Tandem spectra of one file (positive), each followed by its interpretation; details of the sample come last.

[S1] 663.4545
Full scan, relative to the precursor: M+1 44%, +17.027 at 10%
strong (>30%): 495.2664 551.3298 [C34H48O4P+] 607.3915
medium (5-30%): 439.2035 663.4491
weak (<5%): 383.1395
Result: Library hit: Tris(2,4-di-tert-butylphenyl)phosphate; C42H63O4P; [M+H]+; CC(C)(C)c1ccc(OP(=O)(Oc2ccc(C(C)(C)C)cc2C(C)(C)C)Oc2ccc(C(C)(C)C)cc2C(C)(C)C)c(C(C)(C)C)c1. A positional isomer or stereoisomer could give the same spectrum. Compound class: Organic phosphoric acids and derivatives. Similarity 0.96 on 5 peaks. RT 17.9 min. Collision energy 25.

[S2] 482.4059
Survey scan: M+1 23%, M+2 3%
strong (>30%): 89.0604 133.0861 177.1125 283.1758 [C12H27O7+]
medium (5-30%): 163.8205 279.9779
Result: C25H56NO7+; most likely C25H52O7 as [M+NH4]+. No structure assigned. Likely class: Organooxygen compounds. RT 17.8 min. Collision energy 25.
Chance of each structure for C25H52O7 [M+NH4]+: CCCCCCCCCCCCCOCCOCCOCCOCCOCCOCCO: 0.28 | CCCCCCCCCCCC(C)OCCOCCOCCOCCOCCOCCO (in silico): 0.06 | something else: 0.66

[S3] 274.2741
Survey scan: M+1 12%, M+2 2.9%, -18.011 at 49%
strong (>30%): 274.2741 [C16H36NO2+ (precursor)]
weak (<5%): 76.0422 86.9956 106.0870 [C4H12NO2+] 256.2646 [C16H34NO+ (loss of H2O)]
Result: The ion is C16H36NO2+. RT 17.9 min. Collision energy 25.
Chance of each structure: Palmitic acid, CCCCCCCCCCCCCCCC(=O)O as [M+NH4]+: 0.30 | Lauryldiethanolamine, CCCCCCCCCCCCN(CCO)CCO as [M+H]+: 0.07 | something else: 0.63

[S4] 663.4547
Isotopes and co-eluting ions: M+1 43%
strong (>30%): 495.2663 551.3298 [C34H48O4P+] 607.3905
medium (5-30%): 439.2036 663.4510 [C42H64O4P+ (precursor)]
weak (<5%): 383.1407
Result: C42H63O4P, seen as [M+H]+. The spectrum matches Tris(2,4-di-tert-butylphenyl)phosphate, CC(C)(C)c1ccc(OP(=O)(Oc2ccc(C(C)(C)C)cc2C(C)(C)C)Oc2ccc(C(C)(C)C)cc2C(C)(C)C)c(C(C)(C)C)c1 (MSI level 2). Stereochemistry is not determined. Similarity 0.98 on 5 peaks. RT 17.7 min. Collision energy 25.

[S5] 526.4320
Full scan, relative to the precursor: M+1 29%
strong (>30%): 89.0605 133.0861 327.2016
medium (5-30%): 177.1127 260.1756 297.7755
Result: C27H60NO8+; most likely C27H56O8 as [M+NH4]+. No structure assigned. Likely class: Organooxygen compounds. RT 17.7 min. Collision energy 25.
Chance of each structure for C27H56O8 [M+NH4]+: CCCCCCCCCCCCCOCCOCCOCCOCCOCCOCCOCCO: 0.19 | CCCCCCCCCCCC(C)OCCOCCOCCOCCOCCOCCOCCO (in silico): 0.10 | something else: 0.71

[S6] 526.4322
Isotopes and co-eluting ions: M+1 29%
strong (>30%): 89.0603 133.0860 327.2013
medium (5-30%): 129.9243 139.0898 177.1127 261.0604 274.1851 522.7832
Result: C27H60NO8+; most likely C27H56O8 as [M+NH4]+. No structure assigned. Likely class: Organooxygen compounds. RT 17.8 min. Collision energy 25.
Chance of each structure for C27H56O8 [M+NH4]+: CCCCCCCCCCCCCOCCOCCOCCOCCOCCOCCOCCO: 0.19 | CCCCCCCCCCCC(C)OCCOCCOCCOCCOCCOCCOCCO (in silico): 0.10 | something else: 0.71

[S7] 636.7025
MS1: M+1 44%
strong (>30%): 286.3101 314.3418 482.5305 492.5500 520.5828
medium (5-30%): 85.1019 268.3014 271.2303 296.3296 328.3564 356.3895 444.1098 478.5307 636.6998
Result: Unassigned. RT 17.9 min. Collision energy 25.

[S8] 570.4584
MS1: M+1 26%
strong (>30%): 89.0605 [C4H9O2+] 133.0862 [C6H13O3+] 371.2267
medium (5-30%): 84.9309 149.1329 [C11H17+] 177.1125 [C8H17O4+] 330.0367 442.9879
Result: C29H64NO9+; most likely C29H60O9 as [M+NH4]+. No structure assigned. RT 17.7 min. Collision energy 25.
Chance of each structure for C29H60O9 [M+NH4]+: CCCCCCCCCCCC(C)OCCOCCOCCOCCOCCOCCOCCOCCO: 0.26 | CCCCCCCCCCCCCOCCOCCOCCOCCOCCOCCOCCOCCO: 0.14 | CCCCCCCCCCC(CC)OCCOCCOCCOCCOCCOCCOCCOCCO (in silico): 0.04 | CCCCCCC(CCCCCC)OCCOCCOCCOCCOCCOCCOCCOCCO (in silico): 0.03 | something else: 0.53

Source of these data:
Sample origin: Homo sapiens
MS platform: Thermo Q Exactive Orbitrap
This injection: blank injection
Sample metadata: extract: methanol-chloroform lipid extraction; method: positive ion mode; medium: DMEM with 10% fetal bovine serum; genotype: control shRNA (shNC); material: renal cancer cells; strain: RCC4
Data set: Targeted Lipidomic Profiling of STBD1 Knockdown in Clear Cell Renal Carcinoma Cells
